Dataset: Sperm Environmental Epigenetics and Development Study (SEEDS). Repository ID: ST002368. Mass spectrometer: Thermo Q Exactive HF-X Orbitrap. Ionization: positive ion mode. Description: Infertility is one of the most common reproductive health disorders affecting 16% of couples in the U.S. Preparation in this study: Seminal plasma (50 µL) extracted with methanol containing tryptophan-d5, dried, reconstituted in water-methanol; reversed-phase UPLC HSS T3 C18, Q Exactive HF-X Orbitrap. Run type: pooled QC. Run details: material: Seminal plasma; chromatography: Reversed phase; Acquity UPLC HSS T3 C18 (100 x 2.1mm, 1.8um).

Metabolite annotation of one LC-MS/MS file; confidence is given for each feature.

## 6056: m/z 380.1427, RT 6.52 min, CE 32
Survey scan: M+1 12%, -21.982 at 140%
big peaks, above 33% of base peak: 380.142 [C15H23N3NaO7+ precursor], 267.059 [C9H12N2NaO6+] | mid-size peaks, 8-33%: 249.048 [C9H10N2NaO5+] | small peaks, below 8%: 252.091, 163.985, 154.084, 152.033, 110.071 [C5H8N3+]
Which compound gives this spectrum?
Likely formula C15H23N3O7 ([M+Na]+, ion C15H23N3NaO7+). Confidence 0.98.
Ranked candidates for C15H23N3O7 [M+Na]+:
  CCC(C)C(NC(=O)C(CC(=O)O)NC(=O)C1CCC(=O)N1)C(=O)O (in silico) (10%)
  CC(C)CC(NC(=O)C(CC(=O)O)NC(=O)C1CCC(=O)N1)C(=O)O (in silico) (8%)
  not listed (82%)

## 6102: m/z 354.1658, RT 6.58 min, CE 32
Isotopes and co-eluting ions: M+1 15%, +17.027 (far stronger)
big peaks, above 33% of base peak: 243.134 [C11H19N2O4+], 197.129 [C10H17N2O2+], 132.102 [C6H14NO2+], 86.096 [C5H12N+], 84.044 [C4H6NO+] | mid-size peaks, 8-33%: 354.164 [C16H24N3O6+ precursor], 308.160 [C15H22N3O4+ (loss of CH2O2)] | small peaks, below 8%: 336.156 [C16H22N3O5+ (loss of H2O)], 310.155, 292.144, 281.128, 225.127, 225.081, 223.072 [C10H11N2O4+], 167.082, 163.086, 152.108, 152.070, 150.055 [C8H8NO2+], 141.066, 130.066, 129.066 [C5H9N2O2+]
Annotation?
The ion is C16H24N3O6+. Confidence 0.99.

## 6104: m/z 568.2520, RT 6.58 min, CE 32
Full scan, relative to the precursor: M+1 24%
big peaks, above 33% of base peak: 568.251 [C27H34N7O7+ precursor], 310.151 [C13H20N5O4+], 213.098 [C8H13N4O3+], 207.124 [C10H15N4O+], 110.072 [C5H8N3+], 70.065 [C4H8N+] | mid-size peaks, 8-33%: 493.219 [C25H29N6O5+ (loss of C2H5NO2)], 465.228, 292.140, 235.119, 231.113 [C13H15N2O2+], 223.082, 166.061 [C7H8N3O2+], 120.081 [C8H10N+] | small peaks, below 8%: 356.160, 273.122, 195.088, 162.102 [C9H12N3+], 138.066 [C6H8N3O+], 86.096 [C5H12N+], 84.081, 84.045 [C4H6NO+]
Annotation?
Likely formula C27H33N7O7 ([M+H]+, ion C27H34N7O7+). Confidence 0.97.
Ranked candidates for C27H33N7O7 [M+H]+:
  O=C(O)CNC(=O)C(Cc1cnc[nH]1)NC(=O)C1CCCN1C(=O)C(Cc1ccccc1)NC(=O)C1CCC(=O)N1 (in silico) (22%)
  not listed (78%)

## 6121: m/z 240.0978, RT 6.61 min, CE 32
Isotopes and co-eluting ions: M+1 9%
big peaks, above 33% of base peak: 129.066 [C5H9N2O2+], 84.045 [C4H6NO+] | mid-size peaks, 8-33%: 226.040, 212.104 [C9H14N3O3+ (loss of CO)], 195.077 [C9H11N2O3+ (loss of CH3NO)] | small peaks, below 8%: 228.999, 228.023, 223.075, 181.918, 167.082 [C8H11N2O2+ (loss of C2H3NO2)], 101.071, 100.075, 99.080, 84.081, 81.070 [C6H9+], 77.995
Annotation?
The ion is C10H14N3O4+. Class: Carboxylic acids and derivatives. Confidence 0.99.

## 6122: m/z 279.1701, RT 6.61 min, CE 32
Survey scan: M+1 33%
big peaks, above 33% of base peak: 120.081 [C8H10N+] | mid-size peaks, 8-33%: 279.172 [C15H23N2O3+ precursor], 149.023 [C8H5O3+] | small peaks, below 8%: 261.149, 243.139, 233.164, 226.892, 219.102, 208.884, 203.108, 201.129, 185.099, 183.119, 175.123 [C11H15N2+], 148.113 [C10H14N+], 143.086, 132.102 [C6H14NO2+], 120.061, 86.097 [C5H12N+], 85.065, 84.082, 81.071
Identity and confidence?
Likely formula C15H22N2O3 ([M+H]+, ion C15H23N2O3+). Confidence 0.93.

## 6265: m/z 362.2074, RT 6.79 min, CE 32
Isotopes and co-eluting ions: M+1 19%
big peaks, above 33% of base peak: 249.124 [C13H17N2O3+], 120.081 [C8H10N+] | mid-size peaks, 8-33%: 362.208 [C19H28N3O4+ precursor], 243.134 [C11H19N2O4+], 130.050 [C5H8NO3+], 86.097 [C5H12N+] | small peaks, below 8%: 233.165, 215.152, 84.044
Best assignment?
Best ion formula, uncertain: C19H28N3O4+. Confidence 0.66.

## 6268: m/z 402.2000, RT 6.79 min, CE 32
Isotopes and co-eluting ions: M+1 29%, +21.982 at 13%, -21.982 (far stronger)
big peaks, above 33% of base peak: 402.200 [C19H29N3NaO5+ precursor] | mid-size peaks, 8-33%: 301.152 [C15H22N2NaO3+], 198.053 [C10H9NNaO2+], 142.048 [C4H9NNaO3+] | small peaks, below 8%: 384.187, 358.175, 340.200 [C18H27N3NaO2+ (loss of CH2O3)], 289.116, 283.143 [C15H20N2NaO2+], 266.114, 188.068 [C9H11NNaO2+], 110.074, 108.079 [C5H11NNa+], 70.066
Best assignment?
Likely formula C19H29N3O5 ([M+Na]+, ion C19H29N3NaO5+). Class: Polypeptides. Confidence 0.99.
Ranked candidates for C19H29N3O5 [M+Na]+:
  Leu-Phe-Thr, CC(C)CC(N)C(=O)NC(Cc1ccccc1)C(=O)NC(C(=O)O)C(C)O (7%)
  Ile-Phe-Thr, CCC(C)C(N)C(=O)NC(Cc1ccccc1)C(=O)NC(C(=O)O)C(C)O (4%)
  not listed (89%)

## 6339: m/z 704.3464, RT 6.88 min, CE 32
big peaks, above 33% of base peak: 355.125, 240.098 [C10H14N3O4+], 129.066 [C5H9N2O2+], 86.096 [C5H12N+], 84.044 [C4H6NO+] | mid-size peaks, 8-33%: 599.305, 486.219, 468.208, 440.213, 373.135, 338.099 [C14H16N3O7+], 258.109 [C10H16N3O5+], 229.119, 212.102 [C9H14N3O3+], 201.124 [C9H17N2O3+], 185.164 [C10H21N2O+], 147.076 [C5H11N2O3+], 129.100, 110.072 [C5H8N3+], 102.055 [C4H8NO2+], 101.071 [C4H9N2O+], 72.081 [C4H10N+]
Which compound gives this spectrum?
Likely formula C29H49N7O13 ([M+H]+, ion C29H50N7O13+). Confidence 0.98.

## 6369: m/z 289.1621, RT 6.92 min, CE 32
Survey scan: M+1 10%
big peaks, above 33% of base peak: 289.163 [C10H21N6O4+ precursor] | small peaks, below 8%: 113.966, 99.080 [C6H11O+], 88.039 [C3H6NO2+], 84.081 [C5H10N+], 81.070 [C6H9+]
Annotation?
Precursor ion composition C10H21N6O4+; no structure assigned.

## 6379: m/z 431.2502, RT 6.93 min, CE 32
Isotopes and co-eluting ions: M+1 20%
big peaks, above 33% of base peak: 431.251 [C19H35N4O7+ precursor], 300.155 [C13H22N3O5+], 229.118 [C10H17N2O4+], 159.077 [C6H11N2O3+], 86.096 [C5H12N+] | mid-size peaks, 8-33%: 367.235 [C18H31N4O4+ (loss of CH2O2 + H2O)], 318.166 [C13H24N3O6+], 272.161 [C12H22N3O4+], 254.150 [C12H20N3O3+], 203.139 [C9H19N2O3+], 187.072 [C7H11N2O4+], 132.102 [C6H14NO2+], 131.118 [C6H15N2O+] | small peaks, below 8%: 385.242, 283.130, 282.147, 255.135, 237.123, 211.109, 183.113 [C9H15N2O2+], 142.051 [C6H8NO3+], 141.066
Identity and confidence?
Likely formula C19H34N4O7 ([M+H]+, ion C19H35N4O7+). Confidence 1.00.

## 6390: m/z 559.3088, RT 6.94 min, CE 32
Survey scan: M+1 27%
big peaks, above 33% of base peak: 313.187, 229.118 [C10H17N2O4+], 214.119 [C9H16N3O3+], 186.124 [C8H16N3O2+], 72.081 [C4H10N+] | mid-size peaks, 8-33%: 442.230 [C19H32N5O7+], 346.197, 201.123 [C9H17N2O3+], 183.113 [C9H15N2O2+], 169.097 [C8H13N2O2+], 141.102 [C7H13N2O+], 127.087 [C6H11N2O+] | small peaks, below 8%: 328.187, 296.161, 295.178, 285.191, 254.150, 247.129 [C10H19N2O5+], 186.153, 118.086, 102.055 [C4H8NO2+], 87.056
Best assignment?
Likely formula C24H42N6O9 ([M+H]+, ion C24H43N6O9+). Class: Carboxylic acids and derivatives. Confidence 1.00.
Ranked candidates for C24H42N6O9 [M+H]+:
  CC(C)C(NC(=O)C(CCC(=O)O)NC(=O)C(NC(=O)C(NC(=O)C(N)CC(N)=O)C(C)C)C(C)C)C(=O)O (in silico) (15%)
  not listed (85%)

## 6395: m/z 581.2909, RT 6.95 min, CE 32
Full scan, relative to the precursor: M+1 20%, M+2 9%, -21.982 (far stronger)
big peaks, above 33% of base peak: 581.291 [C24H42N6NaO9+ precursor], 482.222 [C19H33N5NaO8+ (loss of C5H9NO)] | mid-size peaks, 8-33%: 353.179, 307.174 [C13H24N4NaO3+], 254.111 [C9H17N3NaO4+], 208.106 [C8H15N3NaO2+] | small peaks, below 8%: 564.265 [C24H39N5NaO9+ (loss of NH3)], 465.196 [C19H30N4NaO8+], 464.212 [C19H31N5NaO7+], 436.217 [C18H31N5NaO6+], 336.152 [C11H22N5O7+], 335.169, 290.149, 236.099 [C6H14N5O5+], 155.042 [C4H8N2NaO3+], 136.076 [C8H10NO+], 129.102 [C6H13N2O+], 120.081 [C8H10N+], 110.071 [C5H8N3+], 86.097 [C5H12N+], 84.044 [C4H6NO+], 72.081 [C4H10N+]
Which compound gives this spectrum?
Likely formula C24H42N6O9 ([M+Na]+, ion C24H42N6NaO9+). Class: Carboxylic acids and derivatives. Confidence 1.00.
Ranked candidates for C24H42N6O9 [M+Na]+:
  CC(C)C(NC(=O)C(CCC(=O)O)NC(=O)C(NC(=O)C(NC(=O)C(N)CC(N)=O)C(C)C)C(C)C)C(=O)O (in silico) (18%)
  not listed (82%)

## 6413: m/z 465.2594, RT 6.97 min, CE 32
big peaks, above 33% of base peak: 465.260 [C24H37N2O7+ precursor] | mid-size peaks, 8-33%: 72.081 [C4H10N+] | small peaks, below 8%: 448.236, 447.257, 430.223 [C24H32NO6+ (loss of H2O + NH3)], 421.272, 419.255 [C23H35N2O5+ (loss of CH2O2)], 402.230, 350.234, 234.150 [C14H20NO2+], 232.132, 230.117 [C14H16NO2+], 223.106, 185.165 [C10H21N2O+], 129.102 [C6H13N2O+], 110.071, 101.071 [C4H9N2O+], 87.055 [C3H7N2O+], 86.097 [C5H12N+], 84.081 [C5H10N+], 84.044 [C4H6NO+], 70.065 [C4H8N+]
What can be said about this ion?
The ion is C24H37N2O7+. Confidence 0.99.

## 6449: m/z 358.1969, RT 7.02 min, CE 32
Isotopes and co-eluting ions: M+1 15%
big peaks, above 33% of base peak: 243.134 [C11H19N2O4+], 229.155 [C11H21N2O3+], 116.071 [C5H10NO2+], 86.097 [C5H12N+] | mid-size peaks, 8-33%: 70.065 [C4H8N+] | small peaks, below 8%: 358.201 [C16H28N3O6+ precursor], 341.165, 302.805, 243.191, 229.206, 225.122, 197.128, 130.050, 84.044
What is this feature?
Likely formula C16H27N3O6 ([M+H]+, ion C16H28N3O6+). Class: Carboxylic acids and derivatives. Confidence 0.94.
Ranked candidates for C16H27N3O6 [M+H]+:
  CCC(C)C(NC(=O)C(CO)NC(C)=O)C(=O)N1CCCC1C(=O)O (in silico) (12%)
  not listed (88%)

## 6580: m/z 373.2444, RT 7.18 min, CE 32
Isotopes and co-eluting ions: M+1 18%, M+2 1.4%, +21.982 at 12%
big peaks, above 33% of base peak: 355.234 [C17H31N4O4+ (loss of H2O)], 224.139 [C11H18N3O2+], 214.155 [C10H20N3O2+], 197.128 [C10H17N2O2+], 196.145 [C10H18N3O+], 132.102 [C6H14NO2+], 86.096 [C5H12N+] | mid-size peaks, 8-33%: 242.150 [C11H20N3O3+], 225.123 [C11H17N2O3+], 141.066 [C6H9N2O2+], 129.066 [C5H9N2O2+], 101.071 [C4H9N2O+], 84.044 [C4H6NO+], 83.060 [C4H7N2+] | small peaks, below 8%: 373.245 [C17H33N4O5+ precursor], 356.218 [C17H30N3O5+ (loss of NH3)], 338.208, 245.186 [C12H25N2O3+], 224.088, 169.134 [C9H17N2O+], 152.107 [C9H14NO+], 113.071
What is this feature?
The ion is C17H33N4O5+. Class: Carboxylic acids and derivatives. Confidence 1.00.

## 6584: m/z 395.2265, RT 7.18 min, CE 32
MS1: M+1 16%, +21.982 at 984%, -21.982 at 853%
big peaks, above 33% of base peak: 395.227 [C17H32N4NaO5+ precursor], 282.143 [C11H21N3NaO4+] | mid-size peaks, 8-33%: 169.059 [C5H10N2NaO3+] | small peaks, below 8%: 377.218, 281.158, 265.117, 264.132 [C11H19N3NaO3+], 236.137 [C10H19N3NaO2+], 180.026, 154.083, 152.032 [C5H7NNaO3+], 151.048 [C5H8N2NaO2+], 123.053 [C4H8N2NaO+]
What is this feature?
Likely formula C17H32N4O5 ([M+Na]+, ion C17H32N4NaO5+). Confidence 0.99.

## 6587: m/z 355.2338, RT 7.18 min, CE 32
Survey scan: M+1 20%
big peaks, above 33% of base peak: 355.235 [C17H31N4O4+ precursor], 224.140 [C11H18N3O2+], 196.145 [C10H18N3O+], 83.060 [C4H7N2+] | small peaks, below 8%: 242.150 [C11H20N3O3+], 132.103, 129.065, 86.096 [C5H12N+]
What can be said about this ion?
Best ion formula, uncertain: C17H31N4O4+. Confidence 0.79.

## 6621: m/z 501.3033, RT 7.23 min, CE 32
big peaks, above 33% of base peak: 240.098 [C10H14N3O4+], 239.114 [C10H15N4O3+], 201.124 [C9H17N2O3+], 129.066 [C5H9N2O2+], 110.071 [C5H8N3+], 86.096 [C5H12N+] | mid-size peaks, 8-33%: 483.292 [C22H39N6O6+ (loss of H2O)], 353.182 [C16H25N4O5+], 352.195, 325.186, 257.124, 245.186 [C12H25N2O3+], 211.119, 146.093 [C5H12N3O2+], 141.102 [C7H13N2O+], 129.102 [C6H13N2O+], 128.082 [C5H10N3O+], 101.071 [C4H9N2O+], 88.039 [C3H6NO2+], 84.081 [C5H10N+], 84.045 [C4H6NO+], 83.061 [C4H7N2+]
Best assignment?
Likely formula C22H40N6O7 ([M+H]+, ion C22H41N6O7+). Confidence 0.93.

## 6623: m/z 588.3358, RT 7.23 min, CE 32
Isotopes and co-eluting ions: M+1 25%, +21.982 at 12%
big peaks, above 33% of base peak: 457.240 [C19H33N6O7+], 344.156 [C13H22N5O6+], 216.098 [C8H14N3O4+], 132.102 [C6H14NO2+], 105.066 [C3H9N2O2+], 101.071 [C4H9N2O+], 86.096 [C5H12N+], 84.044 [C4H6NO+], 60.045 [C2H6NO+] | mid-size peaks, 8-33%: 373.244 [C17H33N4O5+], 355.234, 327.130 [C13H19N4O6+], 242.149, 233.125 [C8H17N4O4+], 224.138, 214.155 [C10H20N3O2+], 199.071 [C8H11N2O4+], 197.129 [C10H17N2O2+], 196.144 [C10H18N3O+], 181.061 [C8H9N2O3+], 129.066 [C5H9N2O2+], 110.072 [C5H8N3+]
What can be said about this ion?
Likely formula C25H45N7O9 ([M+H]+, ion C25H46N7O9+). Class: Carboxylic acids and derivatives. Confidence 0.99.

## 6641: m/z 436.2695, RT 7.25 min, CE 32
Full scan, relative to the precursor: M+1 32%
big peaks, above 33% of base peak: 436.270 [C24H38NO6+ precursor] | mid-size peaks, 8-33%: 418.258 [C24H36NO5+ (loss of H2O)] | small peaks, below 8%: 400.251, 382.238 [C24H32NO3+ (loss of 3 H2O)], 372.254 [C23H34NO3+ (loss of CH2O2 + H2O)], 371.220, 353.210 [C23H29O3+ (loss of CH9NO3)], 320.186 [C18H26NO4+], 302.176 [C18H24NO3+], 269.156, 239.146, 197.095, 195.115, 192.102 [C11H14NO2+], 185.097 [C13H13O+], 173.095, 110.072, 99.080 [C6H11O+], 81.070 [C6H9+], 72.081 [C4H10N+], 70.065 [C4H8N+], 69.070 [C5H9+]
Best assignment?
The ion is C24H38NO6+. Confidence 0.99.
